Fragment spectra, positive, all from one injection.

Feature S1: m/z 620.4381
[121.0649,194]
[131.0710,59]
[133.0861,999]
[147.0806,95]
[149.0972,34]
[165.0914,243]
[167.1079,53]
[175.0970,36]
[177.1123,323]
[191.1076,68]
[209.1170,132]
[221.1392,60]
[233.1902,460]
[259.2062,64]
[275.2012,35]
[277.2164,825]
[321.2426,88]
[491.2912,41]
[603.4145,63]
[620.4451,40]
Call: C32H62NO10+; most likely C32H58O10 as [M+NH4]+. No structure assigned. Likely class: Benzene and substituted derivatives. (p = 0.99). RT 5.8 min.
Structure candidates for C32H58O10 [M+NH4]+, most likely first: Igepal CA, CC(C)(C)CC(C)(C)c1ccc(OCCOCCOCCOCCOCCOCCOCCOCCOCCO)cc1: 44%; CCCCCCCCc1ccc(OCCOCCOCCOCCOCCOCCOCCOCCOCCO)cc1: 14%; something else: 42%
Peak assignments: 121.0649: C8H9O+; 131.0710: C6H11O3+; 133.0861: C6H13O3+; 147.0806: C10H11O+; 165.0914: C10H13O2+; 167.1079: C10H15O2+; 177.1123: C8H17O4+; 191.1076: C12H15O2+; 209.1170: C12H17O3+; 221.1392: C10H21O5+; 233.1902: C16H25O+; 259.2062: C18H27O+; 277.2164: C18H29O2+; 321.2426: C20H33O3+; 620.4451: C32H62NO10+ (precursor)

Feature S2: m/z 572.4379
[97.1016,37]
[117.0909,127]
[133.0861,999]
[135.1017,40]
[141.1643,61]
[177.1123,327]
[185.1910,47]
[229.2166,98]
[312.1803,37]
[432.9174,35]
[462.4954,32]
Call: C28H62NO10+; most likely C28H58O10 as [M+NH4]+. No structure assigned. Likely class: Organooxygen compounds. (p = 0.96). RT 5.9 min.
Structure candidates for C28H58O10 [M+NH4]+, most likely first: CCCCCCCCCCOCCOCCOCCOCCOCCOCCOCCOCCOCCO: 50%; CC(C)CCCCCCCOCCOCCOCCOCCOCCOCCOCCOCCOCCO: 5%; something else: 45%
Peak assignments: 117.0909: C6H13O2+; 133.0861: C6H13O3+; 141.1643: C10H21+; 177.1123: C8H17O4+; 185.1910: C12H25O+; 229.2166: C14H29O2+

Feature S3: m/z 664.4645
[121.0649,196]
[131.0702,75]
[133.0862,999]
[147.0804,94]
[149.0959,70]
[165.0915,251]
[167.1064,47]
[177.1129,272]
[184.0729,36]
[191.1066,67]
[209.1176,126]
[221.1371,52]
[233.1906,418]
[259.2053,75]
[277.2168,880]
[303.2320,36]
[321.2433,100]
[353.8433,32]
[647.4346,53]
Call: C34H66NO11+; most likely C34H62O11 as [M+NH4]+. No structure assigned. Likely class: Benzene and substituted derivatives. (p = 0.97). RT 5.7 min.
Structure candidates for C34H62O11 [M+NH4]+, most likely first: Oxtoxynol-10, CC(C)(C)CC(C)(C)c1ccc(OCCOCCOCCOCCOCCOCCOCCOCCOCCOCCO)cc1: 47%; CCCCCCCCc1ccc(OCCOCCOCCOCCOCCOCCOCCOCCOCCOCCO)cc1: 9%; CCCCCC(C)(C)c1ccc(OCCOCCOCCOCCOCCOCCOCCOCCOCCOCCO)cc1: 3%; something else: 41%
Peak assignments: 121.0649: C8H9O+; 131.0702: C6H11O3+; 133.0862: C6H13O3+; 147.0804: C10H11O+; 149.0959: C10H13O+; 165.0915: C10H13O2+; 167.1064: C10H15O2+; 177.1129: C8H17O4+; 191.1066: C12H15O2+; 209.1176: C12H17O3+; 233.1906: C16H25O+; 259.2053: C18H27O+; 277.2168: C18H29O2+; 321.2433: C20H33O3+

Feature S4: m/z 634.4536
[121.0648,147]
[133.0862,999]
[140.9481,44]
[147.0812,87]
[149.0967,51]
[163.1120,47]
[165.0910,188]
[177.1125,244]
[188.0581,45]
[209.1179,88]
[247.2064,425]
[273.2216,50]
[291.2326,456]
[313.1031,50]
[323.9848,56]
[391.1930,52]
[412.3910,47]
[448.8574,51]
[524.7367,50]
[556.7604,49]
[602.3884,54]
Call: [M+NH4]+ of C33H60O10: Nonoxynol-9, CCCCCCCCCc1ccc(OCCOCCOCCOCCOCCOCCOCCOCCOCCO)cc1, or an isomer much like it. Likely class: Phenol ethers. (p = 0.98). RT 5.6 min.
Structure candidates for C33H60O10 [M+NH4]+, most likely first: Nonoxynol-9, CCCCCCCCCc1ccc(OCCOCCOCCOCCOCCOCCOCCOCCOCCO)cc1: 37%; CCC(C)CC(C)(CC)c1ccc(OCCOCCOCCOCCOCCOCCOCCOCCOCCO)cc1: 6%; CCC(C)CCC(CC)c1ccc(OCCOCCOCCOCCOCCOCCOCCOCCOCCO)cc1: 5%; CCCCCCC(C)(C)c1ccc(OCCOCCOCCOCCOCCOCCOCCOCCOCCO)cc1: 4%; something else: 48%
Peak assignments: 121.0648: C8H9O+; 133.0862: C6H13O3+; 147.0812: C10H11O+; 149.0967: C10H13O+; 163.1120: C11H15O+; 165.0910: C10H13O2+; 177.1125: C8H17O4+; 209.1179: C12H17O3+; 247.2064: C17H27O+; 273.2216: C19H29O+; 291.2326: C19H31O2+

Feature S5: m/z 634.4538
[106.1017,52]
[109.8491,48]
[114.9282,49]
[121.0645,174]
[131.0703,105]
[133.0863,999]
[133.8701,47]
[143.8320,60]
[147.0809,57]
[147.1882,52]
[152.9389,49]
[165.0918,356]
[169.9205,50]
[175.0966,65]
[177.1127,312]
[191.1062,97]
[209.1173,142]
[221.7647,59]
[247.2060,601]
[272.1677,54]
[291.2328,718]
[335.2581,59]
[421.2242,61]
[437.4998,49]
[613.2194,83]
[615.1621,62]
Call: [M+NH4]+ of C33H60O10: Nonoxynol-9, CCCCCCCCCc1ccc(OCCOCCOCCOCCOCCOCCOCCOCCOCCO)cc1, or an isomer much like it. Likely class: Phenol ethers. (p = 0.98). RT 6.0 min.
Structure candidates for C33H60O10 [M+NH4]+, most likely first: Nonoxynol-9, CCCCCCCCCc1ccc(OCCOCCOCCOCCOCCOCCOCCOCCOCCO)cc1: 37%; CCC(C)CC(C)(CC)c1ccc(OCCOCCOCCOCCOCCOCCOCCOCCOCCO)cc1: 6%; CCC(C)CCC(CC)c1ccc(OCCOCCOCCOCCOCCOCCOCCOCCOCCO)cc1: 5%; CCCCCCC(C)(C)c1ccc(OCCOCCOCCOCCOCCOCCOCCOCCOCCO)cc1: 4%; something else: 48%
Peak assignments: 121.0645: C8H9O+; 131.0703: C6H11O3+; 133.0863: C6H13O3+; 147.0809: C10H11O+; 165.0918: C10H13O2+; 175.0966: C8H15O4+; 177.1127: C8H17O4+; 191.1062: C12H15O2+; 209.1173: C12H17O3+; 247.2060: C17H27O+; 291.2328: C19H31O2+; 335.2581: C21H35O3+

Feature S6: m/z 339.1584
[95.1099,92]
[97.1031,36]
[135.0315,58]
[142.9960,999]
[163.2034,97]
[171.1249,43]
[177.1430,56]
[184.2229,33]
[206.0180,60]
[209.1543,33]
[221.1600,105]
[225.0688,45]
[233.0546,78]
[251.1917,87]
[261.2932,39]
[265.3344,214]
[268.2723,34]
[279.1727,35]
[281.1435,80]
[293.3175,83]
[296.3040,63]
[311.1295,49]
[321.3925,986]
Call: Unassigned. RT 5.8 min.

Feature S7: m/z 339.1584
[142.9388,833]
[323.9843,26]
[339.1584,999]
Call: Unassigned. RT 5.3 min.

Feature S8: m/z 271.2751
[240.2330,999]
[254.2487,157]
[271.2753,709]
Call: C16H35N2O+; most likely C16H34N2O as [M+H]+. No structure assigned. (p = 0.99). RT 5.6 min.
Structure candidates for C16H34N2O [M+H]+, most likely first: N-(3-aminopropyl)-N-methyldodecanamide, CCCCCCCCCCCC(=O)N(C)CCCN: 15%; N-[3-(methylamino)propyl]dodecanamide, CCCCCCCCCCCC(=O)NCCCNC: 10%; something else: 75%
Peak assignments: 240.2330: C15H30NO+ loss of CH5N; 254.2487: C16H32NO+ loss of NH3; 271.2753: C16H35N2O+ (precursor)

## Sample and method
Sample origin: Homo sapiens
Acquired on: LTQ Orbitrap Velos
Time: 48 h
Strain: HEK293T
Material: cells
Treatment: empty vector control (PLVX)
Dataset: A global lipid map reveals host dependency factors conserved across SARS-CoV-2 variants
